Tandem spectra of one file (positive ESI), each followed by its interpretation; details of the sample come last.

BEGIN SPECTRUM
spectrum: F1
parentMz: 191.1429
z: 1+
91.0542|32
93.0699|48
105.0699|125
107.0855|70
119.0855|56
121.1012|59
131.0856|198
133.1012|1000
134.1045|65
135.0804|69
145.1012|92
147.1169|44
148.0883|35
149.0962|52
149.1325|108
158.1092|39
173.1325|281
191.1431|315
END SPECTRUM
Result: Ion formula C13H19O+; adduct and structure open. Estimated probability 1.00. It comes off at 230 s.
Fragment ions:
191.1431: C13H19O+ precursor
173.1325: C13H17+
149.1325: C11H17+
149.0962: C10H13O+
147.1169: C11H15+
145.1012: C11H13+
135.0804: C9H11O+
133.1012: C10H13+
131.0856: C10H11+
121.1012: C9H13+
119.0855: C9H11+
107.0855: C8H11+
105.0699: C8H9+
93.0699: C7H9+

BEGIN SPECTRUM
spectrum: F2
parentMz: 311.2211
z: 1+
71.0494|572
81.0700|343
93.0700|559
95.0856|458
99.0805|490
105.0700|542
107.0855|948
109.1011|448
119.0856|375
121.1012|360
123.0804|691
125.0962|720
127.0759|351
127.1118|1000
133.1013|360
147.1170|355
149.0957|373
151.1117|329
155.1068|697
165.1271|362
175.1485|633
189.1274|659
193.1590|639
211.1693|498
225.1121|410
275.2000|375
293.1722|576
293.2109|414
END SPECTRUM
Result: Ion formula C18H31O4+; adduct and structure open. Estimated probability 1.00. It comes off at 231 s.
Fragment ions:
293.2109: C18H29O3+
275.2000: C18H27O2+
225.1121: C12H17O4+
211.1693: C13H23O2+
193.1590: C13H21O+
175.1485: C13H19+
165.1271: C11H17O+
155.1068: C9H15O2+
151.1117: C10H15O+
149.0957: C10H13O+
147.1170: C11H15+
133.1013: C10H13+
127.1118: C8H15O+
127.0759: C7H11O2+
125.0962: C8H13O+
123.0804: C8H11O+
121.1012: C9H13+
119.0856: C9H11+
109.1011: C8H13+
107.0855: C8H11+
105.0700: C8H9+
99.0805: C6H11O+
95.0856: C7H11+
93.0700: C7H9+
81.0700: C6H9+
71.0494: C4H7O+

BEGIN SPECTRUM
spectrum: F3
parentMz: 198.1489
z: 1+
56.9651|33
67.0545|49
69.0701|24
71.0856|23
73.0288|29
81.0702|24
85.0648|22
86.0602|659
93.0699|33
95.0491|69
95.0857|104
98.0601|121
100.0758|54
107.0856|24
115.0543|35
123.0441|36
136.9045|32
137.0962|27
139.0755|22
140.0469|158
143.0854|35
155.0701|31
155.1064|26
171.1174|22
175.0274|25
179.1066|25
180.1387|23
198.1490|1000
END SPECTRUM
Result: Ion formula C11H20NO2+; adduct and structure open. Estimated probability 1.00. It comes off at 233 s.
Fragment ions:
198.1490: C11H20NO2+ precursor
137.0962: C9H13O+
100.0758: C5H10NO+
98.0601: C5H8NO+
95.0857: C7H11+
95.0491: C6H7O+
93.0699: C7H9+
86.0602: C4H8NO+
73.0288: C3H5O2+
67.0545: C5H7+

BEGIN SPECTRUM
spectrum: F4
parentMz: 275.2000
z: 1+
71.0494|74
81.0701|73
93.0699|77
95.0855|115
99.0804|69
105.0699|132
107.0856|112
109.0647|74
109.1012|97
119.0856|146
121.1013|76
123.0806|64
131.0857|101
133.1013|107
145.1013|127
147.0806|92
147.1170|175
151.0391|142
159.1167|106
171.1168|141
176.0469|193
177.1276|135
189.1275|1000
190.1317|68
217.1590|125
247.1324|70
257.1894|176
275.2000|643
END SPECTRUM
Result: Ion formula C18H27O2+; adduct and structure open. Estimated probability 1.00. It comes off at 233 s.
Fragment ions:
275.2000: C18H27O2+ precursor
257.1894: C18H25O+
217.1590: C15H21O+
189.1275: C13H17O+
177.1276: C12H17O+
171.1168: C13H15+
159.1167: C12H15+
147.1170: C11H15+
147.0806: C10H11O+
145.1013: C11H13+
133.1013: C10H13+
131.0857: C10H11+
123.0806: C8H11O+
121.1013: C9H13+
119.0856: C9H11+
109.1012: C8H13+
109.0647: C7H9O+
107.0856: C8H11+
105.0699: C8H9+
99.0804: C6H11O+
95.0855: C7H11+
93.0699: C7H9+
81.0701: C6H9+
71.0494: C4H7O+

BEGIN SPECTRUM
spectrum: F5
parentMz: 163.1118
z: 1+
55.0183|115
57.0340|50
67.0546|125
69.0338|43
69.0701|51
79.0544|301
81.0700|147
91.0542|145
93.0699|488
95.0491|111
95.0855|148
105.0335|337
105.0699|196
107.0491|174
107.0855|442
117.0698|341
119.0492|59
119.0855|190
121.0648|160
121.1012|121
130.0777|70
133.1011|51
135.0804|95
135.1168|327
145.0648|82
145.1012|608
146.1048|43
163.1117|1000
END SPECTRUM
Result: Ion formula C11H15O+; adduct and structure open. Estimated probability 1.00. It comes off at 233 s.
Fragment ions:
163.1117: C11H15O+ precursor
145.1012: C11H13+
135.1168: C10H15+
135.0804: C9H11O+
133.1011: C10H13+
130.0777: C10H10+•
121.1012: C9H13+
121.0648: C8H9O+
119.0855: C9H11+
119.0492: C8H7O+
117.0698: C9H9+
107.0855: C8H11+
107.0491: C7H7O+
105.0699: C8H9+
105.0335: C7H5O+
95.0855: C7H11+
95.0491: C6H7O+
93.0699: C7H9+
91.0542: C7H7+
81.0700: C6H9+
79.0544: C6H7+
69.0701: C5H9+
69.0338: C4H5O+
67.0546: C5H7+
57.0340: C3H5O+
55.0183: C3H3O+

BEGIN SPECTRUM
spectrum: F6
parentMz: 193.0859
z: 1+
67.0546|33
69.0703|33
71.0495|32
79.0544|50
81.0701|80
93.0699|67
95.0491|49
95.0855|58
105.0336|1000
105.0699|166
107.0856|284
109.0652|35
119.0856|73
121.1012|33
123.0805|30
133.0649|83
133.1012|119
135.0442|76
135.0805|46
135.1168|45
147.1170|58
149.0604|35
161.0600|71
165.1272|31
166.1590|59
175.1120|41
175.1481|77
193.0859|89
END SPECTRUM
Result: Ion formula C11H13O3+; adduct and structure open. Estimated probability 0.99. It comes off at 235 s.
Fragment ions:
193.0859: C11H13O3+ precursor
161.0600: C10H9O2+
135.0805: C9H11O+
135.0442: C8H7O2+
133.0649: C9H9O+
119.0856: C9H11+
107.0856: C8H11+
105.0699: C8H9+
105.0336: C7H5O+
95.0855: C7H11+
95.0491: C6H7O+
93.0699: C7H9+
81.0701: C6H9+
79.0544: C6H7+

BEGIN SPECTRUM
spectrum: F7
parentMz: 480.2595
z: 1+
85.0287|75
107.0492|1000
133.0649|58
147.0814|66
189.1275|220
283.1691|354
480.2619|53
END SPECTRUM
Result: Putatively 2-[1,7-bis(4-hydroxyphenyl)heptan-3-yloxy]-6-(hydroxymethyl)oxane-3,4,5-triol (C25H34O8, [M+NH4]+): c1cc(CCCCC(CCc2ccc(O)cc2)OC2OC(CO)C(O)C(O)C2O)ccc1O A positional isomer or stereoisomer could give the same spectrum. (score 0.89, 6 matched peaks). It comes off at 235 s.
Fragment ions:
480.2619: C25H38NO8+ precursor
283.1691: C19H23O2+
189.1275: C13H17O+
147.0814: C10H11O+
133.0649: C9H9O+
107.0492: C7H7O+
85.0287: C4H5O2+

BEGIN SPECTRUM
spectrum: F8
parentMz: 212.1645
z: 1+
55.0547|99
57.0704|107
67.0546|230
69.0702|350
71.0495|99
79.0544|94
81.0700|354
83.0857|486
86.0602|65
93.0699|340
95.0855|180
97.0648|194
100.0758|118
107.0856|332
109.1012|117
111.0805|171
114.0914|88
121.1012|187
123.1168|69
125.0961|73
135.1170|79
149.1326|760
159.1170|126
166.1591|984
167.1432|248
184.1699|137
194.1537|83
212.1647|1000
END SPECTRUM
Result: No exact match. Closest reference: Dodecanedioic acid, O=C(O)CCCCCCCCCCC(=O)O ([M+H-H2O]+ 213.1485), shifted by -0.9840 (+HN -O). Ion formula C12H22NO2+. Suggests O replaced by NH (such as acid to amide). The scaffold is a hypothesis. It comes off at 236 s.
Fragment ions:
212.1647: C12H22NO2+ precursor
167.1432: C11H19O+
166.1591: C11H20N+
159.1170: C12H15+
149.1326: C11H17+
135.1170: C10H15+
125.0961: C8H13O+
123.1168: C9H15+
121.1012: C9H13+
114.0914: C6H12NO+
111.0805: C7H11O+
109.1012: C8H13+
107.0856: C8H11+
97.0648: C6H9O+
95.0855: C7H11+
93.0699: C7H9+
83.0857: C6H11+
81.0700: C6H9+
79.0544: C6H7+
71.0495: C4H7O+
69.0702: C5H9+
67.0546: C5H7+
57.0704: C4H9+
55.0547: C4H7+

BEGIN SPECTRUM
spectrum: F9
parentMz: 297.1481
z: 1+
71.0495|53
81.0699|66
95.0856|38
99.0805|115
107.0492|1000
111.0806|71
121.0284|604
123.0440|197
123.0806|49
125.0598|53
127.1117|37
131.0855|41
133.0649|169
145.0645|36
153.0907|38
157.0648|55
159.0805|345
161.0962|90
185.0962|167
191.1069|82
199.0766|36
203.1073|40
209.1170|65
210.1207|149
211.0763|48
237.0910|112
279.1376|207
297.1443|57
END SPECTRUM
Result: C19H21O3+; most likely C19H20O3 as [M+H]+. No structure assigned. Estimated probability 0.84. It comes off at 238 s.
Fragment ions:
279.1376: C19H19O2+
237.0910: C16H13O2+
211.0763: C14H11O2+
209.1170: C12H17O3+
203.1073: C13H15O2+
191.1069: C12H15O2+
185.0962: C13H13O+
161.0962: C11H13O+
159.0805: C11H11O+
157.0648: C11H9O+
133.0649: C9H9O+
131.0855: C10H11+
125.0598: C7H9O2+
123.0806: C8H11O+
123.0440: C7H7O2+
121.0284: C7H5O2+
111.0806: C7H11O+
107.0492: C7H7O+
99.0805: C6H11O+
81.0699: C6H9+
71.0495: C4H7O+
Candidates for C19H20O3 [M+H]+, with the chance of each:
Oc1ccc(C(=C2CCCC(O)C2)c2ccc(O)cc2)cc1 (0.07)
Oc1ccc(C(=C2CCCCC2O)c2ccc(O)cc2)cc1 (0.03)
none of these (0.90)

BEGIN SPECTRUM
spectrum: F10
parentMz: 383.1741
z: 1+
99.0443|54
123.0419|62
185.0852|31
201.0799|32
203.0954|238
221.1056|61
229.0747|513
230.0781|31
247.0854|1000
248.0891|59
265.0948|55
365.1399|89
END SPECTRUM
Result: Unassigned. It comes off at 238 s.

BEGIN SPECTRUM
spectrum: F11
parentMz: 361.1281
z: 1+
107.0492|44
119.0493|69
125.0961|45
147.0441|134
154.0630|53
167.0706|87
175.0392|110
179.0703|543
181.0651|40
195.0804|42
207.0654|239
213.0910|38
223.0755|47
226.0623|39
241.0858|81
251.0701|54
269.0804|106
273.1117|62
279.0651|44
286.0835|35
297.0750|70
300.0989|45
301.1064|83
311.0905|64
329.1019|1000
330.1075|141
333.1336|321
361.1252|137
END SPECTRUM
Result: C19H21O7+; most likely C19H20O7 as [M+H]+. No structure assigned. Estimated probability 0.74. It comes off at 239 s.
Fragment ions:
361.1252: C19H21O7+ precursor
333.1336: C18H21O6+
329.1019: C18H17O6+
311.0905: C18H15O5+
301.1064: C17H17O5+
297.0750: C17H13O5+
279.0651: C17H11O4+
273.1117: C16H17O4+
269.0804: C16H13O4+
251.0701: C16H11O3+
241.0858: C15H13O3+
223.0755: C15H11O2+
207.0654: C11H11O4+
195.0804: C14H11O+
181.0651: C13H9O+
179.0703: C10H11O3+
175.0392: C10H7O3+
167.0706: C9H11O3+
147.0441: C9H7O2+
125.0961: C8H13O+
119.0493: C8H7O+
107.0492: C7H7O+

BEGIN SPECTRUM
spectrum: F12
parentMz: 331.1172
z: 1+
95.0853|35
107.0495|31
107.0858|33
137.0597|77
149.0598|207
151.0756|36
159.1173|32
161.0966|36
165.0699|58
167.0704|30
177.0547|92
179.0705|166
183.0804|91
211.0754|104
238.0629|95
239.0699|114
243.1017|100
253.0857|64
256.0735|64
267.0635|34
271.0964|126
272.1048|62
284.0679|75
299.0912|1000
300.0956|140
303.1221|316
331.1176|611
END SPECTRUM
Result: C18H19O6+; most likely C18H18O6 as [M+H]+. No structure assigned. Estimated probability 0.74. It comes off at 241 s.
Fragment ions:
331.1176: C18H19O6+ precursor
303.1221: C17H19O5+
299.0912: C17H15O5+
271.0964: C16H15O4+
253.0857: C16H13O3+
243.1017: C15H15O3+
239.0699: C15H11O3+
211.0754: C14H11O2+
183.0804: C13H11O+
179.0705: C10H11O3+
177.0547: C10H9O3+
165.0699: C13H9+
149.0598: C9H9O2+
137.0597: C8H9O2+

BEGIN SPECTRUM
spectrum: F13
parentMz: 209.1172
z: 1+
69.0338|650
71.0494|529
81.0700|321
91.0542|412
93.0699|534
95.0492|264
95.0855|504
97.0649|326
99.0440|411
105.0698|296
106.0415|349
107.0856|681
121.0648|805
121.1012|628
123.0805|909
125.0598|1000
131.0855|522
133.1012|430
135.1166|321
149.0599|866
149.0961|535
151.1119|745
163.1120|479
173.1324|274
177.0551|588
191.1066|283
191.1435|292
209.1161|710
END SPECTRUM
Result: Ion formula C12H17O3+; adduct and structure open. Estimated probability 0.99. It comes off at 242 s.
Fragment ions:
209.1161: C12H17O3+ precursor
191.1066: C12H15O2+
163.1120: C11H15O+
151.1119: C10H15O+
149.0961: C10H13O+
149.0599: C9H9O2+
135.1166: C10H15+
133.1012: C10H13+
131.0855: C10H11+
125.0598: C7H9O2+
123.0805: C8H11O+
121.1012: C9H13+
121.0648: C8H9O+
107.0856: C8H11+
106.0415: C7H6O+•
105.0698: C8H9+
99.0440: C5H7O2+
97.0649: C6H9O+
95.0855: C7H11+
95.0492: C6H7O+
93.0699: C7H9+
91.0542: C7H7+
81.0700: C6H9+
71.0494: C4H7O+
69.0338: C4H5O+

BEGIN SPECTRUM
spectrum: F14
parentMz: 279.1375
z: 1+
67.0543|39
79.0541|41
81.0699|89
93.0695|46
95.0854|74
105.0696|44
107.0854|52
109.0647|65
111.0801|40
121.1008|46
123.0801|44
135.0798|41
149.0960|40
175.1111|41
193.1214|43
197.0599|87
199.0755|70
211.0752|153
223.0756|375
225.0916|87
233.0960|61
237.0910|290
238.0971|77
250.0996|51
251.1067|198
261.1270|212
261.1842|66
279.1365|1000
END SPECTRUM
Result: Ion formula C19H19O2+; adduct and structure open. Estimated probability 1.00. It comes off at 243 s.
Fragment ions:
279.1365: C19H19O2+ precursor
261.1270: C19H17O+
251.1067: C17H15O2+
250.0996: C17H14O2+•
237.0910: C16H13O2+
233.0960: C17H13O+
225.0916: C15H13O2+
223.0756: C15H11O2+
211.0752: C14H11O2+
199.0755: C13H11O2+
197.0599: C13H9O2+
175.1111: C12H15O+
149.0960: C10H13O+
135.0798: C9H11O+
123.0801: C8H11O+
121.1008: C9H13+
111.0801: C7H11O+
109.0647: C7H9O+
107.0854: C8H11+
105.0696: C8H9+
95.0854: C7H11+
93.0695: C7H9+
81.0699: C6H9+
79.0541: C6H7+
67.0543: C5H7+

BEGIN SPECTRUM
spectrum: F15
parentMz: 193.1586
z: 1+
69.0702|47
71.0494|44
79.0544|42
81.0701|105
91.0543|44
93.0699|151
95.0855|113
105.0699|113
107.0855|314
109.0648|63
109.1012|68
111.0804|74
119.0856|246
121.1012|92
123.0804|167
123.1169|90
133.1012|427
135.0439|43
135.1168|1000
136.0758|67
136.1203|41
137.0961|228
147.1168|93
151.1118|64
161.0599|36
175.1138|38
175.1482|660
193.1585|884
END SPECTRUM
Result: C13H21O+; most likely C13H20O as [M+H]+. No structure assigned. Estimated probability 0.79. It comes off at 243 s.
Fragment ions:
193.1585: C13H21O+ precursor
175.1482: C13H19+
151.1118: C10H15O+
147.1168: C11H15+
137.0961: C9H13O+
135.1168: C10H15+
133.1012: C10H13+
123.1169: C9H15+
123.0804: C8H11O+
121.1012: C9H13+
119.0856: C9H11+
111.0804: C7H11O+
109.1012: C8H13+
109.0648: C7H9O+
107.0855: C8H11+
105.0699: C8H9+
95.0855: C7H11+
93.0699: C7H9+
91.0543: C7H7+
81.0701: C6H9+
79.0544: C6H7+
71.0494: C4H7O+
69.0702: C5H9+
Candidates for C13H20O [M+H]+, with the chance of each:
Ionone, CC(=O)C=CC1C(C)=CCCC1(C)C (0.10)
1-(3-methyl-6-prop-1-en-2-ylcyclohex-2-en-1-yl)propan-2-one, C=C(C)C1CCC(C)=CC1CC(C)=O (0.05)
pseudoionone, CC(=O)C=CC=C(C)CCC=C(C)C (0.04)
none of these (0.81)

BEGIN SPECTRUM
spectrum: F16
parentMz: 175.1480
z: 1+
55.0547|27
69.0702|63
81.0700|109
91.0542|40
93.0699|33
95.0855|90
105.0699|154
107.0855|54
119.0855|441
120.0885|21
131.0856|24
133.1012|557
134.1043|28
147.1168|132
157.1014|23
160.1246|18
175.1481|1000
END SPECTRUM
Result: Ion formula C13H19+; adduct and structure open. Possibly formed in the source. Estimated probability 1.00. It comes off at 243 s.
Fragment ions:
175.1481: C13H19+ precursor
147.1168: C11H15+
133.1012: C10H13+
131.0856: C10H11+
119.0855: C9H11+
107.0855: C8H11+
105.0699: C8H9+
95.0855: C7H11+
93.0699: C7H9+
91.0542: C7H7+
81.0700: C6H9+
69.0702: C5H9+
55.0547: C4H7+

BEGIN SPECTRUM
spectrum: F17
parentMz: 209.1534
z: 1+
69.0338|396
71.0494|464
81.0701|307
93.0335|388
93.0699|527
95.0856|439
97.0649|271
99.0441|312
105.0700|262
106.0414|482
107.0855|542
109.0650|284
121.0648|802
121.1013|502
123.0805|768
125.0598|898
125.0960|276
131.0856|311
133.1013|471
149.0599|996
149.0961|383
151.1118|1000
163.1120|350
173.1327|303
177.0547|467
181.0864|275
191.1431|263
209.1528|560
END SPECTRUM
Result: C13H21O2+; most likely C13H20O2 as [M+H]+. No structure assigned. Estimated probability 0.91. It comes off at 244 s.
Fragment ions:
209.1528: C13H21O2+ precursor
191.1431: C13H19O+
173.1327: C13H17+
163.1120: C11H15O+
151.1118: C10H15O+
149.0961: C10H13O+
133.1013: C10H13+
131.0856: C10H11+
125.0960: C8H13O+
125.0598: C7H9O2+
123.0805: C8H11O+
121.1013: C9H13+
121.0648: C8H9O+
109.0650: C7H9O+
107.0855: C8H11+
106.0414: C7H6O+•
105.0700: C8H9+
99.0441: C5H7O2+
97.0649: C6H9O+
95.0856: C7H11+
93.0699: C7H9+
93.0335: C6H5O+
81.0701: C6H9+
71.0494: C4H7O+
69.0338: C4H5O+

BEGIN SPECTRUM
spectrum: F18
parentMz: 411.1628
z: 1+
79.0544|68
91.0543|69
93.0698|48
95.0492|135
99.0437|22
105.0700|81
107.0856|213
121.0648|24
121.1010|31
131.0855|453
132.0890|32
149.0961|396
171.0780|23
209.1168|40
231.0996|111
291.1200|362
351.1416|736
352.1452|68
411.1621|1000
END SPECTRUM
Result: C18H28NaO9+; most likely C18H28O9 as [M+Na]+. No structure assigned. Estimated probability 0.95. It comes off at 246 s.
Fragment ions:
411.1621: C18H28NaO9+ precursor
351.1416: C16H24NaO7+
291.1200: C14H20NaO5+
231.0996: C12H16NaO3+
209.1168: C12H17O3+
149.0961: C10H13O+
131.0855: C10H11+
121.1010: C9H13+
107.0856: C8H11+
105.0700: C8H9+
95.0492: C6H7O+
93.0698: C7H9+
91.0543: C7H7+
79.0544: C6H7+

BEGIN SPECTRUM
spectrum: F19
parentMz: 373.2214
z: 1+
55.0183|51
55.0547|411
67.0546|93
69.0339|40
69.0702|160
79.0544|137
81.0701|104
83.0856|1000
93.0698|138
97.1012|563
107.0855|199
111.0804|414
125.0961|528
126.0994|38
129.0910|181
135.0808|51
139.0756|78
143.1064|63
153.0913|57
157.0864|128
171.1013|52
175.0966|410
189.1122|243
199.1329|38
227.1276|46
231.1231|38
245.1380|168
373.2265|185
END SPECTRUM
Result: Best ion formula, uncertain: C19H33O7+. Estimated probability 0.88. It comes off at 246 s.
Fragment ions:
373.2265: C19H33O7+ precursor
245.1380: C12H21O5+
227.1276: C12H19O4+
189.1122: C9H17O4+
175.0966: C8H15O4+
171.1013: C9H15O3+
157.0864: C8H13O3+
153.0913: C9H13O2+
143.1064: C8H15O2+
139.0756: C8H11O2+
135.0808: C9H11O+
129.0910: C7H13O2+
125.0961: C8H13O+
111.0804: C7H11O+
107.0855: C8H11+
97.1012: C7H13+
93.0698: C7H9+
83.0856: C6H11+
81.0701: C6H9+
79.0544: C6H7+
69.0702: C5H9+
67.0546: C5H7+
55.0547: C4H7+
55.0183: C3H3O+

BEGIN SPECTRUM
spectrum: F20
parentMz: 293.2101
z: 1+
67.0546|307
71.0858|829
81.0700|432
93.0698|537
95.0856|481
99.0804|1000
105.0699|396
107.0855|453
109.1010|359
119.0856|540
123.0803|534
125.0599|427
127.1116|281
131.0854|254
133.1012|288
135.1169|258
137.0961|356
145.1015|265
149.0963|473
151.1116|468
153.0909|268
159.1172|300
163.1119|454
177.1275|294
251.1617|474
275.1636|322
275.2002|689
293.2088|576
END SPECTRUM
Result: Ion formula C18H29O3+; adduct and structure open. Estimated probability 1.00. It comes off at 246 s.
Fragment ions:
293.2088: C18H29O3+ precursor
275.2002: C18H27O2+
177.1275: C12H17O+
163.1119: C11H15O+
159.1172: C12H15+
153.0909: C9H13O2+
151.1116: C10H15O+
149.0963: C10H13O+
145.1015: C11H13+
137.0961: C9H13O+
135.1169: C10H15+
133.1012: C10H13+
131.0854: C10H11+
127.1116: C8H15O+
125.0599: C7H9O2+
123.0803: C8H11O+
119.0856: C9H11+
109.1010: C8H13+
107.0855: C8H11+
105.0699: C8H9+
99.0804: C6H11O+
95.0856: C7H11+
93.0698: C7H9+
81.0700: C6H9+
71.0858: C5H11+
67.0546: C5H7+

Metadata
Instrument: Q Exactive
Study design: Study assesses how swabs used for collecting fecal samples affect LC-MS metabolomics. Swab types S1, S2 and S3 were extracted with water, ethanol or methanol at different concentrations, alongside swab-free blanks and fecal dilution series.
Run type: blank
Method: C18 RP-UHPLC Q Exactive positive
Project: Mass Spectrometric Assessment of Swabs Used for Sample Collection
